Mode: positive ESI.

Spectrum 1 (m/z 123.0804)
79.0546 8 C6H7+ (loss of C2H4O)
81.0337 3 C5H5O+ (loss of C3H6)
81.0701 23 C6H9+ (loss of C2H2O)
93.0699 10 C7H9+ (loss of CH2O)
95.0491 10 C6H7O+ (loss of C2H4)
95.0856 37 C7H11+ (loss of CO)
100.0245 2
105.0702 6 C8H9+ (loss of H2O)
107.0071 2
116.0124 2
121.0046 2
123.0805 100 C8H11O+ (precursor)
The ion is C8H11O+. tR 1.6 min.

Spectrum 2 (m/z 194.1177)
107.0492 5 C7H7O+ (loss of C4H9NO)
135.0441 62 C8H7O2+ (loss of C3H9N)
150.1277 3 C10H16N+ (loss of CO2)
194.1176 100 C11H16NO2+ (precursor)
The ion is C11H16NO2+. tR 1.6 min.

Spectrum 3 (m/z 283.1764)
89.0598 100 C4H9O2+
133.0861 35 C6H13O3+
177.1127 7 C8H17O4+
225.1095 4
265.1411 5
Putatively Hexaethylene glycol (C12H26O7, [M+H]+): OCCOCCOCCOCCOCCOCCO. tR 1.7 min.

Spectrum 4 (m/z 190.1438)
88.0394 26 C3H6NO2+
95.0857 43 C7H11+ (loss of C2H9NO3)
109.1014 7 C8H13+ (loss of CH7NO3)
112.1121 77 C7H14N+ (loss of C2H6O3)
126.1279 11 C8H16N+ (loss of CH2O2 + H2O)
130.1227 100 C7H16NO+ (loss of C2H4O2)
137.0961 10 C9H13O+ (loss of 2 H2O + NH3)
149.0235 38
154.1221 10 C9H16NO+ (loss of 2 H2O)
155.1069 8 C9H15O2+ (loss of H2O + NH3)
172.1331 54 C9H18NO2+ (loss of H2O)
190.1445 28 C9H20NO3+ (precursor)
C9H20NO3+; most likely C9H19NO3 as [M+H]+. No structure assigned. Likely class: Carboxylic acids and derivatives. tR 1.7 min.
Possible structures for C9H19NO3 [M+H]+ (probability): CCCCCC(O)C(N)CC(=O)O (in silico) 0.14 | something else 0.86

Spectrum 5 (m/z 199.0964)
81.0699 6 C6H9+
83.0498 5 C5H7O+
93.0698 25 C7H9+
95.0492 100 C6H7O+
97.0650 8 C6H9O+
99.0441 29 C5H7O2+
107.0851 10 C8H11+ (loss of C2H4O4)
109.0650 10 C7H9O+ (loss of C3H6O3)
111.0805 20 C7H11O+ (loss of C3H4O3)
121.0647 13 C8H9O+ (loss of C2H6O3)
123.0441 15 C7H7O2+ (loss of C3H8O2)
135.0805 32 C9H11O+ (loss of CH2O2 + H2O)
139.0756 22 C8H11O2+ (loss of C2H4O2)
140.0468 27 C7H8O3+•
153.0914 22 C9H13O2+ (loss of CH2O2)
157.0869 7 C8H13O3+ (loss of C2H2O)
163.0755 34 C10H11O2+ (loss of 2 H2O)
181.0860 54 C10H13O3+ (loss of H2O)
199.0965 37 C10H15O4+ (precursor)
C10H15O4+; most likely C10H14O4 as [M+H]+. No structure assigned. tR 1.8 min.

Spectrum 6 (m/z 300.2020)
89.0598 100 C4H9O2+
133.0860 49 C6H13O3+
177.1124 13
283.1752 32 C12H27O7+ (loss of NH3)
[M+NH4]+ of C12H26O7: Hexaethylene glycol, OCCOCCOCCOCCOCCOCCO. tR 1.8 min.
Possible structures for C12H26O7 [M+NH4]+ (probability): Hexaethylene glycol, OCCOCCOCCOCCOCCOCCO 0.95 | something else 0.05

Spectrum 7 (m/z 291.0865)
123.0441 51 C7H7O2+
139.0391 100 C7H7O3+
147.0441 28 C9H7O2+
161.0602 8 C10H9O2+
165.0546 13 C9H9O3+
179.0701 4 C10H11O3+
207.0654 12 C11H11O4+ (loss of C4H4O2)
291.0872 5 C15H15O6+ (precursor)
[M+H]+, C15H14O6, Oc1cc(O)c2c(c1)OC(c1ccc(O)c(O)c1)C(O)C2, epicatechin [level 2] Ambiguous: 3`,4,4`,5,7-Pentahydroxyflavan (Oc1cc(O)c2c(c1)OC(c1ccc(O)c(O)c1)CC2O) fits too. tR 1.8 min.

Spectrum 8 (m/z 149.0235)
79.0544 1
91.0543 4
93.0337 2 C6H5O+ (loss of C2O2)
93.0699 3
95.0489 1
103.0544 1
105.0336 18 C7H5O+ (loss of CO2)
105.0696 1
107.0857 4
111.0440 2
117.0334 1
121.0285 18 C7H5O2+ (loss of CO)
121.0393 3
121.0649 2
121.1012 2
129.0700 1
130.9663 1
131.0856 10
149.0235 100 C8H5O3+ (precursor)
The ion is C8H5O3+. tR 2.0 min.

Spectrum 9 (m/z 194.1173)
107.0493 3 C7H7O+ (loss of C4H9NO)
135.0441 65 C8H7O2+ (loss of C3H9N)
136.0842 8
150.1279 5 C10H16N+ (loss of CO2)
179.0339 15
194.1175 100 C11H16NO2+ (precursor)
The ion is C11H16NO2+. tR 2.0 min.
Possible structures for C11H16NO2 [M]+ (probability): (4-carboxyphenyl)methyl-trimethylazanium, C[N+](C)(C)Cc1ccc(C(=O)O)cc1 0.44 | something else 0.56

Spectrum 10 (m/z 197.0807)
125.0598 19 C7H9O2+ (loss of C3H4O2)
137.0596 5 C8H9O2+ (loss of C2H4O2)
151.0391 100 C8H7O3+ (loss of C2H6O)
151.0748 5 C9H11O2+ (loss of CH2O2)
179.0704 28 C10H11O3+ (loss of H2O)
182.0574 11 C9H10O4+•
197.0809 12 C10H13O4+ (precursor)
The ion is C10H13O4+. tR 2.0 min.

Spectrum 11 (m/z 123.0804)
79.0545 14 C6H7+ (loss of C2H4O)
81.0338 3 C5H5O+ (loss of C3H6)
81.0701 19 C6H9+ (loss of C2H2O)
93.0700 9 C7H9+ (loss of CH2O)
95.0492 10 C6H7O+ (loss of C2H4)
95.0856 42 C7H11+ (loss of CO)
100.0247 3
105.0700 7 C8H9+ (loss of H2O)
123.0805 100 C8H11O+ (precursor)
The ion is C8H11O+. tR 2.1 min.

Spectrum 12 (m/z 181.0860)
79.0545 5 C6H7+
83.0493 7 C5H7O+ (loss of C5H6O2)
85.0284 4
91.0543 5
93.0700 17 C7H9+ (loss of C3H4O3)
95.0492 34 C6H7O+ (loss of C4H6O2)
97.0650 5 C6H9O+ (loss of C4H4O2)
99.0441 36
105.0698 4
107.0491 5 C7H7O+ (loss of C3H6O2)
107.0856 12 C8H11+ (loss of C2H2O3)
109.0648 4
111.0805 13 C7H11O+ (loss of C3H2O2)
117.0698 10
121.0648 16 C8H9O+ (loss of C2H4O2)
121.1012 7
123.0440 5 C7H7O2+ (loss of C3H6O)
123.0804 12 C8H11O+ (loss of C2H2O2)
135.0804 60 C9H11O+ (loss of CH2O2)
139.0754 8 C8H11O2+ (loss of C2H2O)
145.0647 3
153.0910 17 C9H13O2+ (loss of CO)
163.0754 75 C10H11O2+ (loss of H2O)
163.1113 5
171.0652 6
181.0859 100 C10H13O3+ (precursor)
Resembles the [M+H-H2O]+ spectrum of 3,4-dihydroxyphenylglycol (OCC(O)c1ccc(O)c(O)c1, m/z 153.0546); the precursor differs by +C2H4. Ion formula C10H13O3+. The link is tentative. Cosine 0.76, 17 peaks. tR 2.1 min.

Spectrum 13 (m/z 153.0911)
79.0545 5 C6H7+ (loss of C3H6O2)
93.0700 12 C7H9+ (loss of C2H4O2)
95.0492 100 C6H7O+ (loss of C3H6O)
107.0856 13 C8H11+ (loss of CH2O2)
111.0441 6 C6H7O2+ (loss of C3H6)
111.0805 10 C7H11O+ (loss of C2H2O)
125.0597 13 C7H9O2+ (loss of C2H4)
135.0805 13 C9H11O+ (loss of H2O)
153.0911 16 C9H13O2+ (precursor)
The ion is C9H13O2+. tR 2.1 min.

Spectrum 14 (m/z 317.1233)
81.0337 9 C5H5O+
97.0284 7 C5H5O2+
139.0753 6 C8H11O2+
152.0468 5
153.0548 15 C8H9O3+
166.0629 12 C9H10O3+•
167.0703 31 C9H11O3+
170.0577 11 C8H10O4+•
177.0549 5
178.0624 30 C10H10O3+•
179.0343 4
181.0860 12 C10H13O3+
182.0576 40 C9H10O4+•
183.0652 4 C9H11O4+
184.0729 4
185.0812 22 C9H13O4+
191.0704 5 C11H11O3+
192.0780 11 C11H12O3+•
194.0575 100 C10H10O4+•
195.0653 6 C10H11O4+
197.0808 66 C10H13O4+
203.0707 5 C12H11O3+
205.0501 5 C11H9O4+
208.0732 7
209.0810 39 C11H13O4+
219.1019 7 C13H15O3+ (loss of CH6O5)
220.0728 10 C12H12O4+•
221.0806 12 C12H13O4+ (loss of C2H8O4)
227.0923 8 C11H15O5+ (loss of C3H6O3)
235.0971 16 C13H15O4+ (loss of CH6O4)
236.0679 6
251.0921 13 C13H15O5+ (loss of CH6O3)
263.0916 19 C14H15O5+ (loss of 3 H2O)
281.1021 9 C14H17O6+ (loss of 2 H2O)
317.1216 6 C14H21O8+ (precursor)
C14H21O8+; most likely C14H20O8 as [M+H]+. No structure assigned. tR 2.2 min.

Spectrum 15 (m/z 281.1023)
81.0338 94 C5H5O+
109.0648 8 C7H9O+
166.0622 12 C9H10O3+•
176.0834 13 C11H12O2+•
177.0543 10 C10H9O3+
178.0626 17 C10H10O3+•
181.0860 18 C10H13O3+
182.0573 9
184.0730 11 C9H12O4+•
189.0544 11 C11H9O3+ (loss of C3H8O3)
191.0338 12 C10H7O4+ (loss of C4H10O2)
191.0704 36 C11H11O3+ (loss of C3H6O3)
192.0783 21 C11H12O3+•
195.1017 14 C11H15O3+ (loss of C3H2O3)
197.0807 13 C10H13O4+ (loss of C4H4O2)
203.0705 9 C12H11O3+ (loss of C2H6O3)
204.0785 41 C12H12O3+•
205.0503 18 C11H9O4+ (loss of C3H8O2)
206.0577 19 C11H10O4+•
207.1011 10 C12H15O3+ (loss of C2H2O3)
208.0736 11 C11H12O4+•
209.0808 20 C11H13O4+ (loss of C3H4O2)
219.0658 25 C12H11O4+ (loss of C2H6O2)
220.0731 36 C12H12O4+•
221.0810 89 C12H13O4+ (loss of C2H4O2)
223.0962 20 C12H15O4+ (loss of C2H2O2)
232.0733 10 C13H12O4+•
233.0448 10 C12H9O5+ (loss of C2H8O)
234.0891 22 C13H14O4+•
235.0967 42 C13H15O4+ (loss of CH2O2)
248.0679 15 C13H12O5+•
250.0838 9
251.0920 11 C13H15O5+ (loss of CH2O)
263.0920 100 C14H15O5+ (loss of H2O)
263.1247 11
281.1014 39 C14H17O6+ (precursor)
The ion is C14H17O6+. tR 2.2 min.

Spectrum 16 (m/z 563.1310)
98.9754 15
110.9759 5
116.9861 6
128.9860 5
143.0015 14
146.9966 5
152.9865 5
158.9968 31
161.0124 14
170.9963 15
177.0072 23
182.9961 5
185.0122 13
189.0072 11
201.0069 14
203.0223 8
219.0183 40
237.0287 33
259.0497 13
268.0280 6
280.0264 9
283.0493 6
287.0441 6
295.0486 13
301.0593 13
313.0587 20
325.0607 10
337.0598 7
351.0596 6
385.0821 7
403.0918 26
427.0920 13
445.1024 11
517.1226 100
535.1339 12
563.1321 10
Unassigned. tR 2.2 min.

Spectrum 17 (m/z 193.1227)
91.0546 4 C7H7+
93.0700 12 C7H9+
99.0442 5 C5H7O2+ (loss of C7H10)
105.0700 10 C8H9+ (loss of C4H8O2)
107.0856 11 C8H11+ (loss of C4H6O2)
133.0650 5 C9H9O+ (loss of C3H8O)
133.1013 22 C10H13+ (loss of C2H4O2)
135.0805 100 C9H11O+ (loss of C3H6O)
151.1119 7 C10H15O+ (loss of C2H2O)
161.0599 6
175.1119 12 C12H15O+ (loss of H2O)
193.1224 17 C12H17O2+ (precursor)
The ion is C12H17O2+. tR 2.2 min.

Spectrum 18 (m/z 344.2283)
89.0598 100 C4H9O2+
133.0860 53 C6H13O3+
177.1123 11 C8H17O4+
327.2018 25 C14H31O8+ (loss of NH3)
[M+NH4]+ of C14H30O8: heptaethylene glycol, OCCOCCOCCOCCOCCOCCOCCO. Likely class: Organooxygen compounds. tR 2.2 min.
Possible structures for C14H30O8 [M+NH4]+ (probability): heptaethylene glycol, OCCOCCOCCOCCOCCOCCOCCO 0.96 | something else 0.04

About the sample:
Source given for the study: Homo sapiens
Instrument: Q Exactive
Extract: ethanol
Setting: house
Material: surface swab
Title: Homechem LCMS data
Tags: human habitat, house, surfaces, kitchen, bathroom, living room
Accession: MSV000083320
